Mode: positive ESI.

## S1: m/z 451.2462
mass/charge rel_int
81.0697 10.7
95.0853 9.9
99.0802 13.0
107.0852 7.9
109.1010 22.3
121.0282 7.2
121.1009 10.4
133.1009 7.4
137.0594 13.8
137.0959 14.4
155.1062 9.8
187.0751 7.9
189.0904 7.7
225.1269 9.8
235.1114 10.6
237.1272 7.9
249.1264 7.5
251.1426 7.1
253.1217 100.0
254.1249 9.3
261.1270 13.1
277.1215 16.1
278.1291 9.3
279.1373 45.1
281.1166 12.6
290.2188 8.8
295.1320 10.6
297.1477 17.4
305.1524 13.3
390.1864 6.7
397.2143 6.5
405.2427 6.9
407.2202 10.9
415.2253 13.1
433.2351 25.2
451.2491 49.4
Ion formula C28H35O5+; adduct and structure open. Estimated probability 0.98. Observed at 5.4 min.
Peak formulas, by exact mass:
81.0697: C6H9+
95.0853: C7H11+
99.0802: C6H11O+
107.0852: C8H11+
109.1010: C8H13+
121.0282: C7H5O2+
137.0594: C8H9O2+
137.0959: C9H13O+
155.1062: C9H15O2+
187.0751: C12H11O2+
189.0904: C12H13O2+
225.1269: C16H17O+
235.1114: C17H15O+
237.1272: C17H17O+
249.1264: C18H17O+
251.1426: C18H19O+
253.1217: C17H17O2+
261.1270: C19H17O+
277.1215: C19H17O2+
279.1373: C19H19O2+
281.1166: C18H17O3+
295.1320: C19H19O3+
297.1477: C19H21O3+
305.1524: C21H21O2+
397.2143: C28H29O2+
405.2427: C27H33O3+
407.2202: C26H31O4+
415.2253: C28H31O3+
433.2351: C28H33O4+
451.2491: C28H35O5+ (precursor)

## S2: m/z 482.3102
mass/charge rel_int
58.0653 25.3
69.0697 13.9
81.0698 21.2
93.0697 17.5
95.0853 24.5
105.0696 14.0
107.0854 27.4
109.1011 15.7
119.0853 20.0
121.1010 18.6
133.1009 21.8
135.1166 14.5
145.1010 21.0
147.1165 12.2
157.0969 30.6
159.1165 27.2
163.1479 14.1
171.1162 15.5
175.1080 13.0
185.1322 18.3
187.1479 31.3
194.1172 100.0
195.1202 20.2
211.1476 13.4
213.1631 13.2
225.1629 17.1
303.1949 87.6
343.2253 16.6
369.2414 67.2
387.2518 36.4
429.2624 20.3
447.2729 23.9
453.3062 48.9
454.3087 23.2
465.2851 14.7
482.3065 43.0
Ion formula C26H44NO7+; adduct and structure open. Estimated probability 1.00. Observed at 5.5 min.
Peak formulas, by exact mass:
69.0697: C5H9+
81.0698: C6H9+
93.0697: C7H9+
95.0853: C7H11+
105.0696: C8H9+
107.0854: C8H11+
109.1011: C8H13+
119.0853: C9H11+
135.1166: C10H15+
145.1010: C11H13+
147.1165: C11H15+
159.1165: C12H15+
163.1479: C12H19+
171.1162: C13H15+
185.1322: C14H17+
187.1479: C14H19+
194.1172: C11H16NO2+
211.1476: C16H19+
213.1631: C16H21+
225.1629: C17H21+
303.1949: C19H27O3+
369.2414: C24H33O3+
387.2518: C24H35O4+
429.2624: C26H37O5+
447.2729: C26H39O6+
453.3062: C25H43NO6+•
465.2851: C26H41O7+
482.3065: C26H44NO7+ (precursor)

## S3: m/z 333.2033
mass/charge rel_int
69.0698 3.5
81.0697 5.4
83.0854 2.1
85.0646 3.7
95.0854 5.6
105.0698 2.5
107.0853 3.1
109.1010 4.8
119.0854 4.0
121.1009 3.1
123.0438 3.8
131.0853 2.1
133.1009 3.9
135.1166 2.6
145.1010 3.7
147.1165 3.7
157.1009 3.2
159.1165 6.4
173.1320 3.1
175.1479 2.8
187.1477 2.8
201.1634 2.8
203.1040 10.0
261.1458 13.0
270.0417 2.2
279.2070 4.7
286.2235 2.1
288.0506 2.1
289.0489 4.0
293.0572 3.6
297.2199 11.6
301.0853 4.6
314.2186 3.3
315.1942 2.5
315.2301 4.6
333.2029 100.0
Ion formula C18H30NaO4+; adduct and structure open. Another ion of the same compound would help confirm this. Estimated probability 0.96. Observed at 5.5 min.
Peak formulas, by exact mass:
69.0698: C5H9+
81.0697: C6H9+
83.0854: C6H11+
85.0646: C5H9O+
95.0854: C7H11+
105.0698: C8H9+
107.0853: C8H11+
109.1010: C8H13+
119.0854: C9H11+
123.0438: C7H7O2+
131.0853: C10H11+
135.1166: C10H15+
145.1010: C11H13+
147.1165: C11H15+
157.1009: C12H13+
159.1165: C12H15+
173.1320: C13H17+
175.1479: C13H19+
187.1477: C14H19+
201.1634: C15H21+
203.1040: C11H16NaO2+
261.1458: C14H22NaO3+
333.2029: C18H30NaO4+ (precursor)

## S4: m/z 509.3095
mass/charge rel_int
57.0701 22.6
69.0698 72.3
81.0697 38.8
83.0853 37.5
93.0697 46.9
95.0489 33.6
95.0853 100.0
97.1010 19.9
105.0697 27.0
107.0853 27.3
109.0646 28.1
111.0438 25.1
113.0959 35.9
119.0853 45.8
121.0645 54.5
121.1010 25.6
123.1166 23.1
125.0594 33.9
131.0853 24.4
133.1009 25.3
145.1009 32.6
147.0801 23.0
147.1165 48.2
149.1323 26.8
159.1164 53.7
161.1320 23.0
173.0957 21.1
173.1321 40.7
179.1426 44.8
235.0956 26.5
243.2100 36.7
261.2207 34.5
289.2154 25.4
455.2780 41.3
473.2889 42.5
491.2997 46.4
Ion formula C28H45O8+; adduct and structure open. Estimated probability 1.00. Observed at 5.8 min.
Peak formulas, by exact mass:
57.0701: C4H9+
69.0698: C5H9+
81.0697: C6H9+
83.0853: C6H11+
93.0697: C7H9+
95.0489: C6H7O+
95.0853: C7H11+
97.1010: C7H13+
105.0697: C8H9+
107.0853: C8H11+
109.0646: C7H9O+
111.0438: C6H7O2+
113.0959: C7H13O+
119.0853: C9H11+
121.0645: C8H9O+
125.0594: C7H9O2+
131.0853: C10H11+
145.1009: C11H13+
147.0801: C10H11O+
147.1165: C11H15+
149.1323: C11H17+
159.1164: C12H15+
161.1320: C12H17+
173.0957: C12H13O+
173.1321: C13H17+
179.1426: C12H19O+
235.0956: C13H15O4+
243.2100: C18H27+
261.2207: C18H29O+
289.2154: C19H29O2+
455.2780: C28H39O5+
473.2889: C28H41O6+
491.2997: C28H43O7+

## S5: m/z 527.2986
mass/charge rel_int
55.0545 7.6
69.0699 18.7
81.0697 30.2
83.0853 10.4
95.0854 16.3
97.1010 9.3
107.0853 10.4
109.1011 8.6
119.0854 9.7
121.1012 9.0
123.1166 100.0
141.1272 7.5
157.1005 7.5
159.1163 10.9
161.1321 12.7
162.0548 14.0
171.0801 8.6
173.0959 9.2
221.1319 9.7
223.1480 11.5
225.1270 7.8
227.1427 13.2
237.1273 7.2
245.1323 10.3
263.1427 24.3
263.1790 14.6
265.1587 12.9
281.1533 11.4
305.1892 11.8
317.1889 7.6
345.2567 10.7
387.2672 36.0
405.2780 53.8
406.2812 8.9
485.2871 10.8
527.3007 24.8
Ion formula C31H43O7+; adduct and structure open. Estimated probability 0.91. Observed at 5.8 min.
Peak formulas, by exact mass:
55.0545: C4H7+
69.0699: C5H9+
81.0697: C6H9+
83.0853: C6H11+
95.0854: C7H11+
97.1010: C7H13+
107.0853: C8H11+
109.1011: C8H13+
119.0854: C9H11+
141.1272: C9H17O+
157.1005: C12H13+
159.1163: C12H15+
161.1321: C12H17+
171.0801: C12H11O+
173.0959: C12H13O+
221.1319: C17H17+
223.1480: C17H19+
225.1270: C16H17O+
227.1427: C16H19O+
237.1273: C17H17O+
245.1323: C19H17+
263.1427: C19H19O+
263.1790: C20H23+
265.1587: C19H21O+
281.1533: C19H21O2+
305.1892: C22H25O+
317.1889: C23H25O+
345.2567: C26H33+
387.2672: C28H35O+
405.2780: C28H37O2+
485.2871: C29H41O6+
527.3007: C31H43O7+ (precursor)

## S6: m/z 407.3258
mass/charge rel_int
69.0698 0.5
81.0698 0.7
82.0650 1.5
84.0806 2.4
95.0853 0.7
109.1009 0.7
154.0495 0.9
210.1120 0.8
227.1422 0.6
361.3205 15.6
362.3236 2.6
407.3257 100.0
Likely formula C24H42N2O3 ([M+H]+, ion C24H43N2O3+). Estimated probability 0.83. Observed at 5.9 min.
Peak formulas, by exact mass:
81.0698: C6H9+
82.0650: C5H8N+
84.0806: C5H10N+
95.0853: C7H11+
109.1009: C8H13+
154.0495: C7H8NO3+
210.1120: C11H16NO3+
361.3205: C23H41N2O+
407.3257: C24H43N2O3+ (precursor)

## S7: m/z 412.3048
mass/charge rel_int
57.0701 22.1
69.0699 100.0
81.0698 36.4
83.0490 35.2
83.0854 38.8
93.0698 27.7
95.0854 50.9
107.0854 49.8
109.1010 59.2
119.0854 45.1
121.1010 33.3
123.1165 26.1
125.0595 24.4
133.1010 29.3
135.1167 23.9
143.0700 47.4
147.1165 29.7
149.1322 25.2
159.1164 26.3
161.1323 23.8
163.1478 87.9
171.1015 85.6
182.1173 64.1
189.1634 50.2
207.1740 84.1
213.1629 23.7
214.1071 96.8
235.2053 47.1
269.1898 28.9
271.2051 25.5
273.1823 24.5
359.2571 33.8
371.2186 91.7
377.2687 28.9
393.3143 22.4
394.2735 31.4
Ion formula C23H42NO5+; adduct and structure open. Estimated probability 0.98. Observed at 5.9 min.
Peak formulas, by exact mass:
57.0701: C4H9+
69.0699: C5H9+
81.0698: C6H9+
83.0490: C5H7O+
83.0854: C6H11+
93.0698: C7H9+
95.0854: C7H11+
107.0854: C8H11+
109.1010: C8H13+
119.0854: C9H11+
125.0595: C7H9O2+
135.1167: C10H15+
143.0700: C7H11O3+
147.1165: C11H15+
149.1322: C11H17+
159.1164: C12H15+
161.1323: C12H17+
163.1478: C12H19+
171.1015: C9H15O3+
182.1173: C10H16NO2+
189.1634: C14H21+
207.1740: C14H23O+
213.1629: C16H21+
214.1071: C10H16NO4+
235.2053: C16H27O+
359.2571: C23H35O3+
377.2687: C23H37O4+

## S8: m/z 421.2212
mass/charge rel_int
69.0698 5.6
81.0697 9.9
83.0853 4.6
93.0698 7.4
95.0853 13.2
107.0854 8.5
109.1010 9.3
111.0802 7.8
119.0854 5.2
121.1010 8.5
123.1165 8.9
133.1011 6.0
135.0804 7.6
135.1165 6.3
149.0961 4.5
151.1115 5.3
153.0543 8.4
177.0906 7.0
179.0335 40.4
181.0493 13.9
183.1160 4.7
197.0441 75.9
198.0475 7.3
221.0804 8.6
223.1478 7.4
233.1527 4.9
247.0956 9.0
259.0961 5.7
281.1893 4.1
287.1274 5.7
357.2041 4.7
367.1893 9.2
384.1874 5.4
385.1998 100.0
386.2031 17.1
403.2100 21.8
Likely formula C23H32O7 ([M+H]+, ion C23H33O7+). Estimated probability 0.91. Observed at 6.2 min.
Peak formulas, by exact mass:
69.0698: C5H9+
81.0697: C6H9+
83.0853: C6H11+
93.0698: C7H9+
95.0853: C7H11+
107.0854: C8H11+
109.1010: C8H13+
111.0802: C7H11O+
119.0854: C9H11+
135.0804: C9H11O+
135.1165: C10H15+
149.0961: C10H13O+
151.1115: C10H15O+
153.0543: C8H9O3+
177.0906: C11H13O2+
179.0335: C9H7O4+
181.0493: C9H9O4+
183.1160: C14H15+
197.0441: C9H9O5+
221.0804: C12H13O4+
223.1478: C17H19+
233.1527: C15H21O2+
247.0956: C14H15O4+
259.0961: C15H15O4+
281.1893: C20H25O+
287.1274: C17H19O4+
357.2041: C22H29O4+
367.1893: C23H27O4+
385.1998: C23H29O5+
403.2100: C23H31O6+

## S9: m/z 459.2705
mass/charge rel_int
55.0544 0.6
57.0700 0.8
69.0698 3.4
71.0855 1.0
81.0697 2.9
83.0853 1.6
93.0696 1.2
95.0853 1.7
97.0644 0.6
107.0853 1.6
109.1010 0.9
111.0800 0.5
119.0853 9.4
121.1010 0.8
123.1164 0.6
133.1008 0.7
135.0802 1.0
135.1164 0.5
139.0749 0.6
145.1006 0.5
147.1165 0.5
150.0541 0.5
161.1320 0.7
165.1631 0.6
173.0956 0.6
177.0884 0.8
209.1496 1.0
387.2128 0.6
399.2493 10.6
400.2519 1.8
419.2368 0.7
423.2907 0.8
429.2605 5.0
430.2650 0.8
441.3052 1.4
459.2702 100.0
Likely formula C25H40O6 ([M+Na]+, ion C25H40NaO6+). Estimated probability 0.97. Observed at 6.3 min.
Peak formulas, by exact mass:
55.0544: C4H7+
57.0700: C4H9+
69.0698: C5H9+
71.0855: C5H11+
81.0697: C6H9+
83.0853: C6H11+
93.0696: C7H9+
95.0853: C7H11+
97.0644: C6H9O+
107.0853: C8H11+
109.1010: C8H13+
111.0800: C7H11O+
119.0853: C9H11+
135.0802: C9H11O+
135.1164: C10H15+
139.0749: C8H11O2+
145.1006: C11H13+
147.1165: C11H15+
161.1320: C12H17+
165.1631: C12H21+
173.0956: C12H13O+
177.0884: C9H14NaO2+
387.2128: C21H32NaO5+
399.2493: C23H36NaO4+
429.2605: C24H38NaO5+
459.2702: C25H40NaO6+ (precursor)

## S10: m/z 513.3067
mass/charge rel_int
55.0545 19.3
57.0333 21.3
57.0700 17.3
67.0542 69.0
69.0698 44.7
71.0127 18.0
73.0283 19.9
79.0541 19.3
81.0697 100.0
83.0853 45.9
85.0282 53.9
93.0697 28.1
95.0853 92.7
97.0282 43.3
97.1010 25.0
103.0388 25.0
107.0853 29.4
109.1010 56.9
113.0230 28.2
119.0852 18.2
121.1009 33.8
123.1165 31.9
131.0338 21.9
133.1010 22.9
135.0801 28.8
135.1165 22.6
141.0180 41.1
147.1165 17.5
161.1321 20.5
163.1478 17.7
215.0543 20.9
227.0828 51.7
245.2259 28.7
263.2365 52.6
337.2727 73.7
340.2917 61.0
Ion formula C27H45O9+; adduct and structure open. Class: Fatty Acyls. Estimated probability 0.93. Observed at 6.6 min.
Peak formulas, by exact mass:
55.0545: C4H7+
57.0333: C3H5O+
57.0700: C4H9+
67.0542: C5H7+
69.0698: C5H9+
71.0127: C3H3O2+
73.0283: C3H5O2+
79.0541: C6H7+
81.0697: C6H9+
83.0853: C6H11+
85.0282: C4H5O2+
93.0697: C7H9+
95.0853: C7H11+
97.0282: C5H5O2+
97.1010: C7H13+
103.0388: C4H7O3+
107.0853: C8H11+
109.1010: C8H13+
113.0230: C5H5O3+
119.0852: C9H11+
131.0338: C5H7O4+
135.0801: C9H11O+
135.1165: C10H15+
141.0180: C6H5O4+
147.1165: C11H15+
161.1321: C12H17+
163.1478: C12H19+
215.0543: C9H11O6+
245.2259: C18H29+
263.2365: C18H31O+
337.2727: C21H37O3+

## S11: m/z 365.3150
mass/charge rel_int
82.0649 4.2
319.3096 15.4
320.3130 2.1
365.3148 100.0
Ion formula C22H41N2O2+; adduct and structure open. Estimated probability 1.00. Observed at 6.6 min.
Peak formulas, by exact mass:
82.0649: C5H8N+
319.3096: C21H39N2+
365.3148: C22H41N2O2+ (precursor)

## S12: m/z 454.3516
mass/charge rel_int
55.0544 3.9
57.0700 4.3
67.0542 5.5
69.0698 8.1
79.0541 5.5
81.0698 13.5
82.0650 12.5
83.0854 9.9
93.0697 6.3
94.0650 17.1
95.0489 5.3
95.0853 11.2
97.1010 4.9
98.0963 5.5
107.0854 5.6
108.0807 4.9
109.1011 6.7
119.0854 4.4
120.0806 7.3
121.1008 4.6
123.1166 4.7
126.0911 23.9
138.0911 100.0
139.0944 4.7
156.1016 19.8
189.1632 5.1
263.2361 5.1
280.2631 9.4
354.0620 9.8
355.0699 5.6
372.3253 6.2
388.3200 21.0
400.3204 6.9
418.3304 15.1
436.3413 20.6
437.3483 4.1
Ion formula C26H48NO5+; adduct and structure open. Estimated probability 0.93. Observed at 6.7 min.
Peak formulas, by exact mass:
57.0700: C4H9+
67.0542: C5H7+
69.0698: C5H9+
79.0541: C6H7+
81.0698: C6H9+
82.0650: C5H8N+
83.0854: C6H11+
93.0697: C7H9+
94.0650: C6H8N+
95.0489: C6H7O+
95.0853: C7H11+
97.1010: C7H13+
98.0963: C6H12N+
107.0854: C8H11+
108.0807: C7H10N+
109.1011: C8H13+
119.0854: C9H11+
120.0806: C8H10N+
126.0911: C7H12NO+
138.0911: C8H12NO+
156.1016: C8H14NO2+
189.1632: C14H21+
263.2361: C18H31O+
280.2631: C18H34NO+
372.3253: C25H42NO+
388.3200: C25H42NO2+
400.3204: C26H42NO2+
418.3304: C26H44NO3+
436.3413: C26H46NO4+

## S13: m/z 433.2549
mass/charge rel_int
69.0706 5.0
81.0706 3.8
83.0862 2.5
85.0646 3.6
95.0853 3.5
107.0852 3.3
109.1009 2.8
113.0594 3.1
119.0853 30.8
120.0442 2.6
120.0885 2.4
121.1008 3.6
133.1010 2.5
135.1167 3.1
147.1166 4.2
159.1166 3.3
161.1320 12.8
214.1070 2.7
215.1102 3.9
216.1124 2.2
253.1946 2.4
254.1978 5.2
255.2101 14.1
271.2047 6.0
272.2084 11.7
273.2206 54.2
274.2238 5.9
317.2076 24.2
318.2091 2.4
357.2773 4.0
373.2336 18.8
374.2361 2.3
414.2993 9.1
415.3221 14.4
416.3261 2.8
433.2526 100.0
Likely formula C23H38O6 ([M+Na]+, ion C23H38NaO6+). Estimated probability 0.95. Observed at 6.9 min.
Peak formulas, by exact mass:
69.0706: C5H9+
81.0706: C6H9+
83.0862: C6H11+
85.0646: C5H9O+
95.0853: C7H11+
107.0852: C8H11+
109.1009: C8H13+
113.0594: C6H9O2+
119.0853: C9H11+
135.1167: C10H15+
147.1166: C11H15+
159.1166: C12H15+
161.1320: C12H17+
255.2101: C19H27+
271.2047: C19H27O+
273.2206: C19H29O+
317.2076: C18H30NaO3+
373.2336: C21H34NaO4+
433.2526: C23H38NaO6+ (precursor)

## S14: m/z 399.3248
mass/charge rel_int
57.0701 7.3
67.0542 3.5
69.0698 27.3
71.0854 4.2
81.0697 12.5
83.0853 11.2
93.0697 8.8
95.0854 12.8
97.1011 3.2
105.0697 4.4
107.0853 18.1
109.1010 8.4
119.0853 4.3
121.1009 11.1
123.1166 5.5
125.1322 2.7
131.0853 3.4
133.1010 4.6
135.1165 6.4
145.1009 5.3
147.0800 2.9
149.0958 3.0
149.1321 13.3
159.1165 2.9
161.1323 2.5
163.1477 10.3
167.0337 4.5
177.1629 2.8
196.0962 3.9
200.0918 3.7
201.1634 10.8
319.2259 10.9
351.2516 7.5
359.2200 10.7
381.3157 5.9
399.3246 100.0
Ion formula C27H43O2+; adduct and structure open. Estimated probability 1.00. Observed at 6.9 min.
Peak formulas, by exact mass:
57.0701: C4H9+
67.0542: C5H7+
69.0698: C5H9+
71.0854: C5H11+
81.0697: C6H9+
83.0853: C6H11+
93.0697: C7H9+
95.0854: C7H11+
97.1011: C7H13+
105.0697: C8H9+
107.0853: C8H11+
109.1010: C8H13+
119.0853: C9H11+
125.1322: C9H17+
131.0853: C10H11+
135.1165: C10H15+
145.1009: C11H13+
147.0800: C10H11O+
149.0958: C10H13O+
149.1321: C11H17+
159.1165: C12H15+
161.1323: C12H17+
163.1477: C12H19+
177.1629: C13H21+
201.1634: C15H21+
381.3157: C27H41O+
399.3246: C27H43O2+ (precursor)

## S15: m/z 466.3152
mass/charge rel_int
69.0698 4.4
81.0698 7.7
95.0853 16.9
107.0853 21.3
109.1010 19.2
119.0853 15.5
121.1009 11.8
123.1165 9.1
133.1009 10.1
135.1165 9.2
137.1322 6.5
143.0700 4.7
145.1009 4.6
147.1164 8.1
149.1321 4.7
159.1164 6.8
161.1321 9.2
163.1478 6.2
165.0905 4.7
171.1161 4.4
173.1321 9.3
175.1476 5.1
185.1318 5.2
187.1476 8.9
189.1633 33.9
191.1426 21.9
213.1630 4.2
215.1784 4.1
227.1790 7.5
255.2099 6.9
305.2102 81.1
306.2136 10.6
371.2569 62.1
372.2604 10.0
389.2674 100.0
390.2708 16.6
Likely formula C26H40O6 ([M+NH4]+, ion C26H44NO6+). Estimated probability 0.93. Observed at 7.0 min.
Peak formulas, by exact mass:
69.0698: C5H9+
81.0698: C6H9+
95.0853: C7H11+
107.0853: C8H11+
109.1010: C8H13+
119.0853: C9H11+
135.1165: C10H15+
137.1322: C10H17+
143.0700: C7H11O3+
145.1009: C11H13+
147.1164: C11H15+
149.1321: C11H17+
159.1164: C12H15+
161.1321: C12H17+
163.1478: C12H19+
165.0905: C10H13O2+
171.1161: C13H15+
173.1321: C13H17+
175.1476: C13H19+
185.1318: C14H17+
187.1476: C14H19+
189.1633: C14H21+
191.1426: C13H19O+
213.1630: C16H21+
215.1784: C16H23+
227.1790: C17H23+
255.2099: C19H27+
305.2102: C19H29O3+
371.2569: C24H35O3+
389.2674: C24H37O4+

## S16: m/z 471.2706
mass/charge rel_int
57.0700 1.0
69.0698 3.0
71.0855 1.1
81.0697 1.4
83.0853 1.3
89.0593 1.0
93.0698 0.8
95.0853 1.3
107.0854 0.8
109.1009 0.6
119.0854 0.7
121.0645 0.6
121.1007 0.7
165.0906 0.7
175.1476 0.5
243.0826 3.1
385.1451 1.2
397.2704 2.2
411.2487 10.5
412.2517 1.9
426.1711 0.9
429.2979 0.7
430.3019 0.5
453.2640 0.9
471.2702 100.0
Likely formula C26H40O6 ([M+Na]+, ion C26H40NaO6+). Estimated probability 0.92. Observed at 7.0 min.
Peak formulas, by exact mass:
57.0700: C4H9+
69.0698: C5H9+
71.0855: C5H11+
81.0697: C6H9+
83.0853: C6H11+
93.0698: C7H9+
95.0853: C7H11+
107.0854: C8H11+
109.1009: C8H13+
119.0854: C9H11+
121.0645: C8H9O+
165.0906: C10H13O2+
175.1476: C13H19+
243.0826: C9H16NaO6+
397.2704: C24H38NaO3+
411.2487: C24H36NaO4+
471.2702: C26H40NaO6+ (precursor)
Chance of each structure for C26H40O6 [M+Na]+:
CC(=O)OC1C(C)OC(=O)C1CCCCCCC=CCCCCCCC1=CC(C)OC1=O, p=8%
Antrocamol LT2, COC1=C(OC)C(OC(C)=O)C(CC=C(C)CCC=C(C)CC(O)C=C(C)C)C(C)C1=O, p=5%
something else, p=87%

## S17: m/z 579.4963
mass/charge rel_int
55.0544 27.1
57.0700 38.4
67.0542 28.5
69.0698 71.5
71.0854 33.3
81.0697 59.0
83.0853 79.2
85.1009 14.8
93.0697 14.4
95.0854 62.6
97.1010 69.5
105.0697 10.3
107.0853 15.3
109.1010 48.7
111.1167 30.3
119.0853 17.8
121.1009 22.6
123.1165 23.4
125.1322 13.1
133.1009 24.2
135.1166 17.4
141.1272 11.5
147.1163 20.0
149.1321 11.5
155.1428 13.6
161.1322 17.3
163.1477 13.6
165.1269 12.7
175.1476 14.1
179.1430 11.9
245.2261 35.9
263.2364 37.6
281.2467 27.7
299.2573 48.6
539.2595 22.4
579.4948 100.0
Ion formula C36H67O5+; adduct and structure open. Another ion of the same compound would help confirm this. Estimated probability 0.97. Observed at 7.4 min.
Peak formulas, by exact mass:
55.0544: C4H7+
57.0700: C4H9+
67.0542: C5H7+
69.0698: C5H9+
71.0854: C5H11+
81.0697: C6H9+
83.0853: C6H11+
85.1009: C6H13+
93.0697: C7H9+
95.0854: C7H11+
97.1010: C7H13+
105.0697: C8H9+
107.0853: C8H11+
109.1010: C8H13+
111.1167: C8H15+
119.0853: C9H11+
125.1322: C9H17+
135.1166: C10H15+
141.1272: C9H17O+
147.1163: C11H15+
149.1321: C11H17+
155.1428: C10H19O+
161.1322: C12H17+
163.1477: C12H19+
165.1269: C11H17O+
175.1476: C13H19+
179.1430: C12H19O+
245.2261: C18H29+
263.2364: C18H31O+
281.2467: C18H33O2+
299.2573: C18H35O3+
579.4948: C36H67O5+ (precursor)

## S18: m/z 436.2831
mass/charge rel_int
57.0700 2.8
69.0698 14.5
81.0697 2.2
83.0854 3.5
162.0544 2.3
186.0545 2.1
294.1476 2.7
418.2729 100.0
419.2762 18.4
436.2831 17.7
Tentative composition C28H38NO3+. Estimated probability 0.58. Observed at 7.9 min.
Peak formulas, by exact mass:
69.0698: C5H9+
418.2729: C28H36NO2+
436.2831: C28H38NO3+ (precursor)

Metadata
Source: Alternaria
Mass spectrometer: Q Exactive
Study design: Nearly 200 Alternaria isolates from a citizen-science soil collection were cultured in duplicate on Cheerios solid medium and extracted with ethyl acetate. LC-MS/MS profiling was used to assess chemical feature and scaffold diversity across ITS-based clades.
Material: fungal culture extract
Method: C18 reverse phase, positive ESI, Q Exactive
Time: 3 weeks
Extract: ethyl acetate
Title: Chemical and Genetic Fungal Diversity
